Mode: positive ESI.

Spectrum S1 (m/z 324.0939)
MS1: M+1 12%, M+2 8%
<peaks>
82.0653,0.043 = C5H8N+
87.0264,0.041 = C4H7S+
114.0375,0.022
130.0687,0.057 = C6H12NS+
146.0637,0.028
162.0407,1.000 = C6H12NS2+
324.0937,0.145 = C12H22NO5S2+ precursor
</peaks>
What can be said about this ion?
Ion formula probably C12H22NO5S2+. (p = 0.84). RT = 7.6 min CE 30.

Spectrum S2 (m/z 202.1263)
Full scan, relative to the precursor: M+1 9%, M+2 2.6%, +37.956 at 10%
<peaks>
58.0656,0.028
65.0059,0.088
67.0543,0.017
72.0807,0.016
79.0543,0.045 = C6H7+
81.0701,0.045 = C6H9+
82.0652,0.069 = C5H8N+ (piece *CCCCC#N)
93.0701,0.176 = C7H9+
95.0858,0.048 = C7H11+
96.0809,0.070 = C6H10N+ (piece *CCCCCC#N)
97.1011,0.015
121.1012,0.084 = C9H13+ (CH7NOS lost)
138.1280,0.419 = C9H16N+ (piece *CCCCCCCCC#N)
202.1263,1.000 = C10H20NOS+ precursor
</peaks>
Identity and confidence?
Putatively 9-methanesulfinylnonanenitrile (C10H19NOS, [M+H]+): CS(=O)CCCCCCCCC#N. RT = 7.6 min CE 30.

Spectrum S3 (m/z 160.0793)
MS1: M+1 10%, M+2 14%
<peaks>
53.0390,0.122 = C4H5+
55.0546,0.060 = C4H7+
61.0110,0.144 = C2H5S+ (C5H9NO lost)
65.0059,0.207 = CH5OS+ (C6H9N lost)
67.0545,0.333 = C5H7+ (C2H7NOS lost)
69.0701,0.329 = C5H9+ (C2H5NOS lost)
70.0653,0.064 = C4H8N+ (C3H6OS lost)
74.9899,0.025
77.0386,0.053 = C6H5+ (CH9NOS lost)
79.0543,0.108 = C6H7+ (CH7NOS lost)
89.0708,0.038
95.0493,0.569 = C6H7O+ (CH7NS lost)
96.0809,1.000 = C6H10N+ (CH4OS lost)
105.0450,0.194
114.0551,0.091
114.0914,0.071 = C6H12NO+ (CH2S lost)
115.0577,0.170 = C6H11S+ (CH3NO lost)
142.0861,0.048
142.9962,0.317
143.0529,0.028
143.0812,0.058
160.0789,0.777 = C7H14NOS+ precursor
</peaks>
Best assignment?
Composition C7H14NOS+; not identified further. (p = 0.99). RT = 7.7 min CE 30.

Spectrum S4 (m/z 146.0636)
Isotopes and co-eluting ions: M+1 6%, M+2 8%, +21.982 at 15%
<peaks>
55.0546,0.642 = C4H7+ (C2H5NOS lost)
61.0109,0.711 = C2H5S+ (C4H7NO lost)
65.0058,0.246 = CH5OS+ (C5H7N lost)
69.9715,0.054
70.0654,0.095 = C4H8N+ (C2H4OS lost)
70.0847,0.062
72.0809,0.221 = C4H10N+ (C2H2OS lost)
75.0264,0.135 = C3H7S+ (C3H5NO lost)
82.0654,0.570 = C5H8N+ (CH4OS lost)
86.0146,0.060
87.0264,0.500 = C4H7S+ (C2H5NO lost)
98.0602,0.466 = C5H8NO+ (CH4S lost)
101.0421,0.541 = C5H9S+ (CH3NO lost)
129.0375,0.145 = C6H9OS+ (NH3 lost)
146.0637,1.000 = C6H12NOS+ precursor
</peaks>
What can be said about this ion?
Composition C6H12NOS+; not identified further. Likely class: Sulfoxides. (p = 1.00). RT = 7.6 min CE 30.

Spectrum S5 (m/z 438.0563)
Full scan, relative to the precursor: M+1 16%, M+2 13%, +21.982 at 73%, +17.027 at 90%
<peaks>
61.0110,0.025 = C2H5S+
85.0109,0.026 = C4H5S+
85.0285,0.024 = C4H5O2+
87.0265,0.168 = C4H7S+
89.0421,0.029 = C4H9S+
98.0602,0.042 = C5H8NO+
114.0372,0.021 = C5H8NS+
117.0369,0.032 = C5H9OS+
128.0531,0.128 = C6H10NS+
129.0372,0.031 = C6H9OS+
129.0607,0.051
130.0323,0.082 = C5H8NOS+
132.0479,0.372 = C5H10NOS+
133.0143,0.021
196.0464,1.000
213.1588,0.025
</peaks>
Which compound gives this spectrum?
C12H23NO10S3, seen as [M+H]+. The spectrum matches Glucoraphanin, CS(=O)CCCCC(=NOS(=O)(=O)O)SC1OC(CO)C(O)C(O)C1O (MSI level 2). RT = 7.6 min CE 30.

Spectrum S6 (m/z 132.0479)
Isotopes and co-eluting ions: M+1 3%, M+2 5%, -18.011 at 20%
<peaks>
55.0546,0.107 = C4H7+ (CH3NOS lost)
61.0109,0.014 = C2H5S+ (C3H5NO lost)
71.9904,0.297 = C2H2NS+ (C3H8O lost)
86.0965,0.015
98.0602,0.007
115.0867,0.016
132.0479,1.000 = C5H10NOS+ precursor
</peaks>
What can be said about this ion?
Composition C5H10NOS+; not identified further. Likely class: Isothiocyanates. May be an in-source fragment. (p = 1.00). RT = 7.6 min CE 30.

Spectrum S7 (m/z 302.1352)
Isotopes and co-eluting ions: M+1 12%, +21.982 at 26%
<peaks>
81.0451,0.034 = C4H5N2+
122.0714,0.096 = C6H8N3+
140.0820,0.562 = C6H10N3O+
302.1352,1.000 = C12H20N3O6+ precursor
</peaks>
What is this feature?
Ion C12H20N3O6+, likely [M+H]+ of C12H19N3O6; structure open. Likely class: Organooxygen compounds. (p = 0.99). RT = 7.6 min CE 30.
Structure candidates for C12H19N3O6 [M+H]+, most likely first: Cc1ncc(COC2OC(CO)C(O)C(O)C2O)c(N)n1 (in silico) 16% | other 84%

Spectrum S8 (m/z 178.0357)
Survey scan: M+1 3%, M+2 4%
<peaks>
55.0546,0.132 = C4H7+
71.9904,0.127 = C2H2NS+
98.0602,0.028
114.0374,1.000 = C5H8NS+ (piece *CCCCN=C=S)
119.0527,0.156 = C5H11OS+ (piece *CCCCS(C)=O)
130.0323,0.026
133.0140,0.032
178.0358,0.181 = C6H12NOS2+ precursor
</peaks>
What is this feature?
Level 2: sulforaphane | C6H11NOS2 | [M+H]+ | C(=S)=NCCCCS(C)=O. Class: Organosulfur compounds / Sulfoxides. RT = 7.7 min CE 30.

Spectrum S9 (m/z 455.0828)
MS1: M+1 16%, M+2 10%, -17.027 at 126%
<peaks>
85.0288,0.027 = C4H5O2+
87.0265,0.133 = C4H7S+
98.0601,0.029 = C5H8NO+
117.0364,0.024 = C5H9OS+
128.0531,0.115 = C6H10NS+
129.0370,0.038 = C6H9OS+
129.0605,0.055
130.0324,0.066 = C5H8NOS+
132.0480,0.254 = C5H10NOS+
196.0464,1.000
215.1964,0.037
358.1004,0.061 = C12H24NO7S2+ (piece *ON=C(CCCCS(C)=O)SC1OC(CO)C(O)C(O)C1O)
</peaks>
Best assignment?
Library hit: Glucoraphanin; C12H23NO10S3; [M+NH4]+; CS(=O)CCCCC(=NOS(=O)(=O)O)SC1OC(CO)C(O)C(O)C1O. Compound class: Organic oxygen compounds / Organooxygen compounds. RT = 7.6 min CE 30.

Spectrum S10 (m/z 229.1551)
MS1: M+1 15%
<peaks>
58.0653,0.009 = C3H8N+
60.0811,0.018 = C3H10N+
70.0653,0.021 = C4H8N+
142.0864,0.084 = C7H12NO2+ (C4H9NO lost)
170.0811,0.008 = C8H12NO3+ (C3H9N lost)
229.1550,1.000 = C11H21N2O3+ precursor
</peaks>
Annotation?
Ion C11H21N2O3+, likely [M+H]+ of C11H20N2O3; structure open. Likely class: Carboxylic acids and derivatives. (p = 0.80). RT = 7.5 min CE 30.

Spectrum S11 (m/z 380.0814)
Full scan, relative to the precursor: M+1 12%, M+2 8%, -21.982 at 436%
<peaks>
168.0455,0.180
184.0406,0.136 = C6H11NNaO2S+
200.0177,0.091 = C6H11NNaOS2+
218.0283,1.000 = C6H13NNaO2S2+
316.0833,0.054 = C11H19NNaO6S+ (CH4OS lost)
380.0811,0.929 = C12H23NNaO7S2+ precursor
</peaks>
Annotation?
Ion C12H23NNaO7S2+, likely [M+Na]+ of C12H23NO7S2; structure open. (p = 0.99). RT = 7.6 min CE 30.
Structure candidates for C12H23NO7S2 [M+Na]+, most likely first: CS(=O)CCCCC(=NO)SC1OC(CO)C(O)C(O)C1O 47% | other 53%

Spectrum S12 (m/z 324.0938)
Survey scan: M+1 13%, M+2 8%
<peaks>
82.0653,0.049 = C5H8N+
87.0265,0.037
130.0686,0.053 = C6H12NS+
162.0407,1.000 = C6H12NS2+
324.0937,0.156 = C12H22NO5S2+ precursor
</peaks>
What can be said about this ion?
Ion formula probably C12H22NO5S2+. (p = 0.84). RT = 7.6 min CE 30.

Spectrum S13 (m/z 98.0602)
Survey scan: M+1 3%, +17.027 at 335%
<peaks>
53.0391,0.065 = C4H5+ (CH3NO lost)
55.0183,0.075 = C3H3O+ (C2H5N lost)
55.0546,1.000 = C4H7+ (HNCO lost)
56.0135,0.371 = C2H2NO+ (C3H6 lost)
70.0653,0.198 = C4H8N+ (CO lost)
98.0602,0.667 = C5H8NO+ precursor
</peaks>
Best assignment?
Composition C5H8NO+; not identified further. (p = 1.00). RT = 7.5 min CE 30.

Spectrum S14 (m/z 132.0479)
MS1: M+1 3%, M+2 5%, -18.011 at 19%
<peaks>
55.0547,0.098 = C4H7+ (CH3NOS lost)
61.0109,0.024 = C2H5S+ (C3H5NO lost)
71.9904,0.322 = C2H2NS+ (C3H8O lost)
72.0557,0.007
86.0062,0.007
86.0602,0.011
114.0552,0.009
132.0479,1.000 = C5H10NOS+ precursor
</peaks>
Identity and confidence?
Composition C5H10NOS+; not identified further. Likely class: Isothiocyanates. May be an in-source fragment. (p = 1.00). RT = 7.6 min CE 30.

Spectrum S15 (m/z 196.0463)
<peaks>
55.0546,0.079 = C4H7+
61.0110,0.078 = C2H5S+
71.9904,0.089 = C2H2NS+
81.0701,0.035
84.0446,0.040 = C4H6NO+
85.0108,0.054 = C4H5S+
87.0265,0.265 = C4H7S+
89.0421,0.051 = C4H9S+
95.0855,0.044
101.0421,0.029
102.0373,0.034
103.0575,0.056 = C5H11S+ (CH3NO2S lost)
114.0373,0.041 = C5H8NS+ (CH6O2S lost)
128.0528,0.058 = C6H10NS+ (H4O2S lost)
129.0607,0.039
130.0321,0.065 = C5H8NOS+ (CH6OS lost)
132.0479,1.000 = C5H10NOS+ (CH4OS lost)
</peaks>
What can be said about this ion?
Ion C6H14NO2S2+, likely [M+H]+ of C6H13NO2S2; structure open. (p = 0.96). RT = 7.7 min CE 30.

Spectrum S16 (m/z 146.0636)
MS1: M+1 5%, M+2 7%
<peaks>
55.0547,0.704 = C4H7+ (C2H5NOS lost)
58.9955,0.084 = C2H3S+ (C4H9NO lost)
61.0109,0.604 = C2H5S+ (C4H7NO lost)
65.0058,0.264 = CH5OS+ (C5H7N lost)
75.0266,0.072 = C3H7S+ (C3H5NO lost)
81.0338,0.111 = C5H5O+ (CH7NS lost)
82.0653,0.673 = C5H8N+ (CH4OS lost)
87.0265,0.431 = C4H7S+ (C2H5NO lost)
98.0601,0.490 = C5H8NO+ (CH4S lost)
101.0422,0.530 = C5H9S+ (CH3NO lost)
129.0365,0.087 = C6H9OS+ (NH3 lost)
146.0636,1.000 = C6H12NOS+ precursor
</peaks>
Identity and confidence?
Composition C6H12NOS+; not identified further. Likely class: Sulfoxides. (p = 1.00). RT = 7.6 min CE 30.

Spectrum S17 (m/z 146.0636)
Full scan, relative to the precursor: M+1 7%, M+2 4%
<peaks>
55.0546,0.684 = C4H7+ (C2H5NOS lost)
60.9521,0.072
61.0109,0.738 = C2H5S+ (C4H7NO lost)
65.0058,0.306 = CH5OS+ (C5H7N lost)
70.0651,0.093 = C4H8N+ (C2H4OS lost)
75.0264,0.148 = C3H7S+ (C3H5NO lost)
81.0334,0.113 = C5H5O+ (CH7NS lost)
82.0653,0.592 = C5H8N+ (CH4OS lost)
87.0263,0.453 = C4H7S+ (C2H5NO lost)
98.0601,0.448 = C5H8NO+ (CH4S lost)
101.0422,0.721 = C5H9S+ (CH3NO lost)
127.0231,0.076
129.0374,0.120 = C6H9OS+ (NH3 lost)
146.0635,1.000 = C6H12NOS+ precursor
</peaks>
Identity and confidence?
Composition C6H12NOS+; not identified further. Likely class: Sulfoxides. (p = 1.00). RT = 7.7 min CE 30.

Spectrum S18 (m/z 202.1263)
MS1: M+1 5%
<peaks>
55.0547,0.019
56.0498,0.019
58.0654,0.026
65.0059,0.096
67.0544,0.018
72.0809,0.019
79.0543,0.055 = C6H7+
81.0700,0.038 = C6H9+
82.0652,0.066 = C5H8N+ (piece *CCCCC#N)
84.0809,0.017
93.0700,0.167 = C7H9+
95.0858,0.042 = C7H11+
96.0809,0.082 = C6H10N+ (piece *CCCCCC#N)
97.1012,0.016
110.0965,0.009
121.1015,0.079 = C9H13+ (CH7NOS lost)
138.1279,0.390 = C9H16N+ (piece *CCCCCCCCC#N)
202.1263,1.000 = C10H20NOS+ precursor
</peaks>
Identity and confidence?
9-methanesulfinylnonanenitrile, C10H19NOS, [M+H]+, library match (level 2). SMILES CS(=O)CCCCCCCCC#N. (Organosulfur compounds > Sulfoxides). RT = 7.7 min CE 30.

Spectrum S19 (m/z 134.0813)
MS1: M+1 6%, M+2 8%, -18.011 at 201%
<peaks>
70.0653,0.175 = C4H8N+ (CH2O2 + H2O lost)
74.0238,0.148 = C2H4NO2+ (C3H8O lost)
88.0759,1.000 = C4H10NO+ (CH2O2 lost)
116.0713,0.025
134.0813,0.107 = C5H12NO3+ precursor
</peaks>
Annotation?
Ion C5H12NO3+, likely [M+H]+ of C5H11NO3; structure open. (p = 1.00). RT = 7.7 min CE 30.
Structure candidates for C5H11NO3 [M+H]+, most likely first: 2-amino-4-hydroxypentanoic acid, CC(O)CC(N)C(=O)O 14% | CCC(O)C(N)C(=O)O 4% | 2-Amino-4-hydroxy-3-methylbutanoic acid, CC(CO)C(N)C(=O)O 4% | NC(CCCO)C(=O)O 4% | other 74%

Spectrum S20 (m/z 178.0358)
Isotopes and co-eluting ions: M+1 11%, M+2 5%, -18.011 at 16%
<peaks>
55.0546,0.137 = C4H7+
71.9904,0.131 = C2H2NS+
114.0374,1.000 = C5H8NS+ (piece *CCCCN=C=S)
119.0529,0.132 = C5H11OS+ (piece *CCCCS(C)=O)
132.1023,0.037
134.0602,0.214
160.0397,0.020
178.0352,0.023 = C6H12NOS2+ precursor
</peaks>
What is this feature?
Putatively sulforaphane (C6H11NOS2, [M+H]+): C(CCCN=C=S)S(C)=O. Compound class: Sulfoxides. RT = 7.7 min CE 30.

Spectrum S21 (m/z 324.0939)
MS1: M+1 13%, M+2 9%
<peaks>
82.0652,0.048 = C5H8N+
87.0264,0.045 = C4H7S+
130.0686,0.055 = C6H12NS+
162.0407,1.000 = C6H12NS2+
324.0935,0.135 = C12H22NO5S2+ precursor
</peaks>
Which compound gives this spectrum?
Ion formula probably C12H22NO5S2+. (p = 0.84). RT = 7.7 min CE 30.

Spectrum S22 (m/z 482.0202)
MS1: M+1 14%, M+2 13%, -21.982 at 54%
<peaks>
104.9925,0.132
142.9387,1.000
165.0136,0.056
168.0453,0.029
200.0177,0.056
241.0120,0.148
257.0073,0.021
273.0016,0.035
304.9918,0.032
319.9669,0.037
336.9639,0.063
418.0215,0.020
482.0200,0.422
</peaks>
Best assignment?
Unknown. RT = 7.6 min CE 30.

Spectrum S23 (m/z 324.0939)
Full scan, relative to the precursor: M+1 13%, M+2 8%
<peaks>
82.0653,0.045 = C5H8N+
87.0265,0.042 = C4H7S+
114.0374,0.021
130.0686,0.058 = C6H12NS+
146.0636,0.152 = C6H12NOS+
162.0407,1.000 = C6H12NS2+
324.0938,0.135 = C12H22NO5S2+ precursor
</peaks>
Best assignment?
Ion formula probably C12H22NO5S2+. (p = 0.84). RT = 7.5 min CE 30.

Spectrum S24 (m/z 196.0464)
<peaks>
55.0546,0.090 = C4H7+
61.0110,0.076 = C2H5S+
71.9904,0.097 = C2H2NS+
81.0337,0.027
82.0653,0.020
83.0731,0.037
85.0107,0.049 = C4H5S+
87.0264,0.284 = C4H7S+
89.0421,0.060 = C4H9S+
98.0602,0.034
101.0421,0.025
102.0373,0.037
103.0578,0.045 = C5H11S+ (CH3NO2S lost)
114.0372,0.043 = C5H8NS+ (CH6O2S lost)
128.0530,0.063 = C6H10NS+ (H4O2S lost)
129.0608,0.042
130.0322,0.056 = C5H8NOS+ (CH6OS lost)
131.0530,0.023
132.0479,1.000 = C5H10NOS+ (CH4OS lost)
196.0458,0.025 = C6H14NO2S2+ precursor
</peaks>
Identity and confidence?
Ion C6H14NO2S2+, likely [M+H]+ of C6H13NO2S2; structure open. (p = 0.97). RT = 7.6 min CE 30.

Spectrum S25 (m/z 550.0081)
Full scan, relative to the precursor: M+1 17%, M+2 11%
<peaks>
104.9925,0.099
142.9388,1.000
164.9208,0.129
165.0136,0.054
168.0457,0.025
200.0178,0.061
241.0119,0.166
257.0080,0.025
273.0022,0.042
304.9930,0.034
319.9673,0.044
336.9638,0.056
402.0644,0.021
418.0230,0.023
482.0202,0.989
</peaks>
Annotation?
Unknown. RT = 7.6 min CE 30.

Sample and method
Species: Arabidopsis thaliana
Instrument: Thermo Q Exactive HF hybrid Orbitrap
Method: HILIC amide, positive mode
Material: plant tissue
Project: Arabidopsis Nit1 knockout metabolomics
Accession: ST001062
